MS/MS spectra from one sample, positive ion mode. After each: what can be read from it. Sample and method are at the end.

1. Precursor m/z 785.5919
81.070 (6.2) C6H9+
95.085 (5.7) C7H11+
107.086 (5.0) C8H11+
109.101 (4.3) C8H13+
121.101 (5.0) C9H13+
135.117 (7.8) C10H15+
147.117 (5.7) C11H15+
149.133 (5.3) C11H17+
161.133 (5.7) C12H17+
163.148 (4.1) C12H19+
175.148 (6.3) C13H19+
189.164 (4.6) C14H21+
195.138 (6.1) C12H19O2+
215.180 (9.8) C16H23+
221.154 (6.3) C14H21O2+
229.195 (5.2) C17H25+
243.211 (5.4) C18H27+
247.169 (5.0) C16H23O2+
275.200 (4.3) C18H27O2+
321.257 (5.8) C24H33+
339.269 (14.1) C24H35O+
357.279 (100.0) C24H37O2+
358.283 (11.3)
-> Ion formula C48H81O8+; adduct and structure open. Likely class: Steroids and steroid derivatives. (p = 1.00). Elutes at 5.6 min.
Ranked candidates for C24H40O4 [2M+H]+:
Deoxycholic acid, CC(CCC(=O)O)C1CCC2C3CCC4CC(O)CCC4(C)C3CC(O)C12C (0.30)
ChenoDeoxyCholic acid, CC(CCC(=O)O)C1CCC2C3C(O)CC4CC(O)CCC4(C)C3CCC12C (0.13)
Hyodeoxycholic acid, CC(CCC(=O)O)C1CCC2C3CC(O)C4CC(O)CCC4(C)C3CCC12C (0.05)
CC(CCC(=O)O)C1CCC2C3CCC4CC(O)CCC4(C)C3C(O)CC12C (0.04)
1beta,3alpha-Dihydroxy-5beta-cholan-24-oic Acid, CC(CCC(=O)O)C1CCC2C3CCC4CC(O)CC(O)C4(C)C3CCC12C (0.03)
something else (0.45)

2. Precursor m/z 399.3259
69.070 (7.8) C5H9+
81.070 (28.2) C6H9+
83.086 (8.7) C6H11+
87.055 (9.7)
93.070 (7.8) C7H9+
95.085 (55.7) C7H11+
97.101 (16.0) C7H13+
105.070 (8.2) C8H9+
107.086 (19.3) C8H11+
109.101 (35.8) C8H13+
119.086 (40.0) C9H11+
121.101 (21.3) C9H13+
133.061 (51.3)
133.101 (24.7) C10H13+
135.117 (37.0) C10H15+
145.101 (7.7) C11H13+
147.117 (28.8) C11H15+
149.133 (23.6) C11H17+
161.133 (34.4) C12H17+
163.148 (17.6) C12H19+
175.148 (10.4) C13H19+
189.164 (18.3) C14H21+
201.164 (18.6) C15H21+ (C12H22O2 lost)
215.180 (17.7) C16H23+ (C11H20O2 lost)
243.211 (19.2) C18H27+ (C9H16O2 lost)
257.225 (8.3)
381.316 (7.2) C27H41O+ (H2O lost)
399.327 (100.0) precursor
-> Ion formula C27H43O2+; adduct and structure open. Likely class: Steroids and steroid derivatives. (p = 0.98). Elutes at 5.7 min.

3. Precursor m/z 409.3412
75.026 (7.4)
81.070 (6.2) C6H9+
84.081 (100.0) C5H10N+
95.086 (6.8) C7H11+
129.102 (65.8)
130.086 (43.3) C6H12NO2+
135.117 (4.9) C10H15+
147.113 (23.1) C6H15N2O2+
238.253 (4.4) C16H32N+ (C8H13NO3 lost)
243.211 (25.3)
244.214 (11.6)
337.253 (4.8)
355.264 (16.5)
356.264 (7.7)
409.343 (37.1) precursor
-> C24H45N2O3+; most likely C24H44N2O3 as [M+H]+. No structure assigned. Likely class: Carboxylic acids and derivatives. (p = 0.95). Elutes at 5.7 min.

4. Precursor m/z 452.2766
62.060 (28.7) C2H8NO+
67.055 (4.7) C5H7+
69.070 (7.8) C5H9+
81.070 (7.4) C6H9+
83.086 (6.3) C6H11+
95.086 (6.6) C7H11+
97.101 (4.4) C7H13+
121.101 (6.4) C9H13+
135.117 (4.4) C10H15+
155.010 (8.1) C3H8O5P+
237.221 (4.0) C16H29O+
280.263 (9.2) C18H34NO+ (C3H9O6P lost)
311.258 (100.0) C19H35O3+ (C2H8NO4P lost)
312.261 (8.3)
429.208 (10.1)
-> Fragments are those of a lysophosphatidylethanolamine. Mass fits LPE 16:1, C21H42NO7P, as [M+H]+. Elutes at 5.7 min.

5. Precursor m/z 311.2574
55.055 (14.9) C4H7+
57.034 (8.7) C3H5O+
57.070 (6.8) C4H9+
67.055 (8.0) C5H7+
69.070 (35.4) C5H9+
81.070 (35.1) C6H9+
83.086 (37.9) C6H11+
86.097 (7.4)
93.070 (10.2) C7H9+
95.085 (36.3) C7H11+
97.101 (14.0) C7H13+
105.070 (6.3) C8H9+
109.101 (11.6) C8H13+
111.080 (9.8) C7H11O+
121.101 (27.2) C9H13+ (C10H22O3 lost)
133.101 (9.7) C10H13+ (C9H22O3 lost)
135.117 (15.2) C10H15+ (C9H20O3 lost)
145.101 (6.8) C11H13+ (C8H22O3 lost)
149.133 (9.1) C11H17+ (C8H18O3 lost)
156.078 (6.4)
173.132 (6.1)
214.940 (9.5)
252.957 (9.1)
264.780 (6.2)
311.257 (100.0) precursor
-> Level 4: C19H35O3+. Possibly an in-source product of scan 4. Elutes at 5.7 min.

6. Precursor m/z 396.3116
60.081 (14.2) C3H10N+
69.070 (6.6) C5H9+
81.070 (5.4) C6H9+
85.028 (100.0) C4H5O2+
95.086 (7.8) C7H11+
119.086 (8.8) C9H11+
144.102 (4.3) C7H14NO2+
396.311 (42.8) precursor
-> Ion formula C23H42NO4+; adduct and structure open. Likely class: Fatty Acyls. (p = 1.00). Elutes at 5.7 min.

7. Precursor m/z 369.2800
67.054 (7.4) C5H7+
81.070 (15.2) C6H9+
85.029 (19.0) C4H5O2+
93.070 (9.3) C7H9+
95.085 (11.7) C7H11+
105.070 (11.7) C8H9+
107.085 (11.8) C8H11+
109.101 (8.3) C8H13+
115.075 (15.9) C6H11O2+
119.085 (14.1) C9H11+
121.101 (12.6) C9H13+
133.101 (14.4) C10H13+
135.116 (7.6) C10H15+
145.101 (16.1) C11H13+
147.117 (10.4) C11H15+
157.101 (7.6) C12H13+
159.117 (19.0) C12H15+
161.133 (11.7) C12H17+
185.132 (12.3) C14H17+ (C11H20O2 lost)
199.148 (13.5) C15H19+ (C10H18O2 lost)
209.133 (12.5) C16H17+ (C9H20O2 lost)
213.164 (22.5) C16H21+ (C9H16O2 lost)
227.144 (13.1)
227.179 (17.7) C17H23+ (C8H14O2 lost)
241.195 (7.3) C18H25+ (C7H12O2 lost)
319.243 (12.6) C24H31+ (CH6O2 lost)
337.252 (15.7) C24H33O+ (CH4O lost)
369.279 (100.0) precursor
-> Ion formula C25H37O2+; adduct and structure open. Likely class: Steroids and steroid derivatives. (p = 0.91). Elutes at 5.7 min.

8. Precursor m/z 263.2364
55.055 (10.4) C4H7+
57.070 (15.2) C4H9+
67.054 (56.8) C5H7+ (C13H24O lost)
69.070 (17.1) C5H9+ (C13H22O lost)
79.054 (19.5) C6H7+ (C12H24O lost)
81.070 (86.1) C6H9+ (C12H22O lost)
83.086 (20.7) C6H11+ (C12H20O lost)
91.054 (16.1) C7H7+ (C11H24O lost)
93.070 (28.8) C7H9+ (C11H22O lost)
95.085 (87.7) C7H11+ (C11H20O lost)
105.070 (18.2) C8H9+ (C10H22O lost)
107.085 (24.6) C8H11+ (C10H20O lost)
109.101 (60.0) C8H13+ (C10H18O lost)
119.085 (23.9) C9H11+ (C9H20O lost)
121.101 (31.3) C9H13+ (C9H18O lost)
123.117 (27.8) C9H15+ (C9H16O lost)
133.101 (30.8) C10H13+ (C8H18O lost)
135.117 (21.5) C10H15+ (C8H16O lost)
137.132 (10.2) C10H17+ (C8H14O lost)
147.117 (23.7) C11H15+ (C7H16O lost)
149.132 (20.2) C11H17+ (C7H14O lost)
151.148 (13.9) C11H19+ (C7H12O lost)
161.132 (19.7) C12H17+ (C6H14O lost)
163.148 (17.2) C12H19+ (C6H12O lost)
165.164 (13.9) C12H21+ (C6H10O lost)
175.148 (10.9) C13H19+ (C5H12O lost)
245.226 (44.2) C18H29+ (H2O lost)
263.237 (100.0) precursor
-> Ion formula C18H31O+; adduct and structure open. Likely class: Fatty Acyls. (p = 1.00). Elutes at 5.7 min.

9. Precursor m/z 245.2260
67.055 (12.1) C5H7+ (C13H22 lost)
69.070 (7.4) C5H9+ (C13H20 lost)
79.054 (10.1) C6H7+ (C12H22 lost)
81.070 (18.6) C6H9+ (C12H20 lost)
83.086 (3.9) C6H11+ (C12H18 lost)
91.054 (12.9) C7H7+ (C11H22 lost)
93.070 (16.5) C7H9+ (C11H20 lost)
95.085 (22.3) C7H11+ (C11H18 lost)
105.070 (10.4) C8H9+ (C10H20 lost)
107.086 (15.2) C8H11+ (C10H18 lost)
109.101 (11.7) C8H13+ (C10H16 lost)
119.085 (18.1) C9H11+ (C9H18 lost)
121.101 (26.0) C9H13+ (C9H16 lost)
123.117 (4.5) C9H15+ (C9H14 lost)
133.101 (27.7) C10H13+ (C8H16 lost)
135.117 (10.0) C10H15+ (C8H14 lost)
145.101 (4.9) C11H13+ (C7H16 lost)
147.117 (21.5) C11H15+ (C7H14 lost)
149.132 (13.6) C11H17+ (C7H12 lost)
151.148 (3.6) C11H19+ (C7H10 lost)
157.101 (2.0)
161.133 (34.2) C12H17+ (C6H12 lost)
163.148 (15.7) C12H19+ (C6H10 lost)
175.148 (22.5) C13H19+ (C5H10 lost)
177.164 (3.6) C13H21+ (C5H8 lost)
185.133 (3.3)
189.163 (11.3) C14H21+ (C4H8 lost)
245.226 (100.0) precursor
-> Ion formula C18H29+; adduct and structure open. (p = 1.00). Elutes at 5.7 min.

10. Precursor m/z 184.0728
60.081 (12.4) C3H10N+ (C2H5O4P lost)
86.096 (63.5) C5H12N+ (H3PO4 lost)
125.000 (45.4) C2H6O4P+ (C3H9N lost)
184.073 (100.0) precursor
-> Ion formula C5H15NO4P+; adduct and structure open. (p = 1.00). Elutes at 5.8 min.

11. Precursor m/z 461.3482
55.055 (2.5) C4H7+
60.056 (5.7)
67.054 (7.0) C5H7+
70.065 (35.2) C4H8N+
72.081 (2.8) C4H10N+
79.054 (7.6) C6H7+
81.070 (3.4) C6H9+
91.054 (3.3) C7H7+
93.070 (3.3) C7H9+
95.085 (6.2) C7H11+
105.070 (5.3) C8H9+
107.085 (7.6) C8H11+
112.087 (12.4) C5H10N3+
114.103 (2.6) C5H12N3+
115.086 (10.0) C5H11N2O+
116.071 (20.1) C5H10NO2+
119.086 (45.0) C9H11+
120.089 (6.7)
121.100 (5.8) C9H13+
126.022 (6.9)
131.085 (3.2) C10H11+
133.101 (3.2) C10H13+
135.080 (6.0)
145.101 (2.9) C11H13+
158.093 (28.5) C6H12N3O2+
175.119 (24.6) C6H15N4O2+
337.251 (2.9)
461.348 (100.0) precursor
-> C26H44N4O3, [M+H]+: FA 20:4 amide of arginine or an isomer (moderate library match). The chain is known only by its carbons and double bonds. Class: N-acyl amide. Elutes at 5.8 min.

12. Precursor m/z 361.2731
55.018 (13.7) C3H3O+
55.055 (27.3) C4H7+
57.034 (31.8) C3H5O+
67.055 (100.0) C5H7+
69.070 (31.4) C5H9+
79.054 (80.5) C6H7+
81.070 (80.1) C6H9+
83.086 (14.2) C6H11+
91.054 (97.9) C7H7+
93.070 (83.5) C7H9+
95.085 (83.3) C7H11+
97.065 (21.4) C6H9O+
105.070 (53.4) C8H9+
107.085 (38.2) C8H11+
109.101 (19.6) C8H13+
117.070 (23.4) C9H9+
119.085 (70.1) C9H11+
121.101 (37.1) C9H13+
129.055 (39.4) C6H9O3+
129.069 (12.5) C10H9+
131.085 (28.9) C10H11+
133.101 (47.6) C10H13+
145.101 (16.6) C11H13+
147.117 (18.1) C11H15+
157.101 (13.6) C12H13+
171.116 (12.4) C13H15+ (C10H22O3 lost)
203.179 (24.3) C15H23+ (C8H14O3 lost)
361.273 (30.3) precursor
-> Ion formula C23H37O3+; adduct and structure open. (p = 1.00). Elutes at 5.8 min.

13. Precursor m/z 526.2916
55.055 (6.2) C4H7+
57.034 (6.8) C3H5O+
67.055 (35.8) C5H7+
69.070 (6.9) C5H9+
79.054 (31.2) C6H7+
81.070 (25.1) C6H9+
91.054 (33.5) C7H7+
93.070 (35.2) C7H9+
95.085 (19.5) C7H11+
105.070 (19.9) C8H9+
107.085 (12.5) C8H11+
109.101 (4.6) C8H13+
117.070 (12.7) C9H9+
119.085 (19.3) C9H11+
121.101 (8.8) C9H13+
129.070 (5.6) C10H9+
131.085 (16.3) C10H11+
133.101 (10.1) C10H13+
143.085 (5.9) C11H11+
145.101 (10.0) C11H13+
147.117 (5.8) C11H15+
157.101 (4.2) C12H13+
159.117 (4.6) C12H15+
171.117 (4.5) C13H15+
385.274 (100.0) C25H37O3+ (C2H8NO4P lost)
386.278 (12.5)
-> Fragments are those of a lysophosphatidylethanolamine. Mass fits LPE 22:6, C27H44NO7P, as [M+H]+. Elutes at 5.8 min.

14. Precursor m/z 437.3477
60.056 (6.0)
67.055 (4.0) C5H7+
69.070 (2.1) C5H9+
70.065 (27.1) C4H8N+
71.049 (1.8) C4H7O+
72.081 (2.9) C4H10N+
81.070 (6.2) C6H9+
93.070 (1.7) C7H9+
95.086 (4.7) C7H11+
109.101 (1.8) C8H13+
112.087 (13.7) C5H10N3+
113.071 (1.9) C5H9N2O+
114.102 (3.3) C5H12N3+
115.087 (12.3) C5H11N2O+
116.071 (19.7) C5H10NO2+
130.098 (4.0) C5H12N3O+
158.092 (40.5) C6H12N3O2+
175.119 (20.3) C6H15N4O2+
377.318 (2.2) C23H41N2O2+ (CH4N2O lost)
378.300 (9.0) C23H40NO3+ (CH5N3 lost)
420.322 (8.2) C24H42N3O3+ (NH3 lost)
437.349 (100.0) precursor
-> C24H45N4O3+; most likely C24H44N4O3 as [M+H]+. No structure assigned. Likely class: Carboxylic acids and derivatives. (p = 0.99). Elutes at 5.8 min.

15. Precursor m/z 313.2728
55.055 (5.8) C4H7+
57.034 (22.7) C3H5O+
57.070 (61.7) C4H9+
67.055 (9.5) C5H7+
69.070 (11.0) C5H9+
71.086 (55.7) C5H11+
81.070 (23.5) C6H9+
83.086 (18.2) C6H11+
85.101 (33.0) C6H13+
89.060 (6.7)
95.085 (30.0) C7H11+
97.101 (10.6) C7H13+
103.075 (5.0) C5H11O2+
109.101 (15.8) C8H13+
123.117 (7.8) C9H15+ (C10H22O3 lost)
239.237 (5.6) C16H31O+ (C3H6O2 lost)
257.247 (7.8) C16H33O2+ (C3H4O lost)
313.273 (100.0) precursor
-> Ion formula C19H37O3+; adduct and structure open. Likely class: Glycerolipids. May be an in-source fragment. (p = 1.00). Elutes at 6.0 min.

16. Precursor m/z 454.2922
57.034 (5.2) C3H5O+
57.070 (17.4) C4H9+
71.086 (15.2) C5H11+
81.070 (6.3) C6H9+
83.086 (6.1) C6H11+
85.101 (10.0) C6H13+
95.086 (9.8) C7H11+
97.101 (4.1) C7H13+
109.101 (7.5) C8H13+
313.273 (100.0) C19H37O3+ (C2H8NO4P lost)
314.276 (9.7)
-> Lipid: LPE 16:0 (C21H44NO7P, [M+H]+). Branching and the place of the chain on the backbone are not determined. Elutes at 6.0 min.

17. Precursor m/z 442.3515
60.081 (12.0) C3H10N+
85.029 (100.0) C4H5O2+
95.085 (4.7) C7H11+
442.355 (51.9) precursor
-> Level 3: CAR 18:1;O | C25H47NO5 | [M+H]+. Elutes at 6.0 min.

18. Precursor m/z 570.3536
60.081 (4.1) C3H10N+
86.096 (15.1) C5H12N+
104.107 (14.8) C5H14NO+
125.000 (7.0) C2H6O4P+
184.073 (100.0) C5H15NO4P+
185.077 (7.4)
-> Lipid: LPC 22:5 (C30H52NO7P, [M+H]+). Elutes at 6.0 min.

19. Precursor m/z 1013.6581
71.086 (6.4) C5H11+
86.096 (39.7) C5H12N+
95.086 (4.8) C7H11+
104.107 (21.1) C5H14NO+
146.982 (100.0) C2H5NaO4P+
313.273 (38.7)
459.248 (41.8)
460.254 (5.4)
518.322 (64.6) C24H50NNaO7P+
519.327 (5.3)
-> Ion formula C48H100N2NaO14P2+; adduct and structure open. Likely class: Glycerophospholipids. (p = 0.99). Elutes at 6.0 min.

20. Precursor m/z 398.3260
60.081 (12.8) C3H10N+
85.028 (100.0) C4H5O2+
398.326 (36.0) precursor
-> acylcarnitine; CAR 16:1; C23H43NO4; [M+H]+. The chain is known only by its carbons and double bonds. Elutes at 6.0 min.

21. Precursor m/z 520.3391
60.081 (4.4) C3H10N+
86.096 (17.2) C5H12N+
104.107 (58.5) C5H14NO+
125.000 (7.2) C2H6O4P+
184.073 (100.0) C5H15NO4P+
520.340 (5.4) precursor
-> LPC 18:2, C26H50NO7P, [M+H]+; lysophosphatidylcholine by its class-specific fragments. Elutes at 6.0 min.

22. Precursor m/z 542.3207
81.070 (4.1) C6H9+
86.096 (22.2) C5H12N+
104.107 (100.0) C5H14NO+
146.982 (35.4) C2H5NaO4P+
337.274 (8.6) C21H37O3+
483.248 (37.4) C23H41NaO7P+ (C3H9N lost)
542.321 (7.0) precursor
-> Ion formula C26H50NNaO7P+; adduct and structure open. Likely class: Glycerophospholipids. (p = 0.99). Elutes at 6.1 min.

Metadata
Sample origin: Mus musculus
MS platform: Q Exactive
Preparation in this study: Tissue extracted with methanol-water (1:1), sulfadimethoxine internal standard; reverse phase C18 LC-MS/MS on Q Exactive, positive electrospray.
Sample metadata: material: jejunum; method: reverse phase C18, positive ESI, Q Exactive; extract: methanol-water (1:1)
Data set: ABX 3D Mouse Plates 1-16
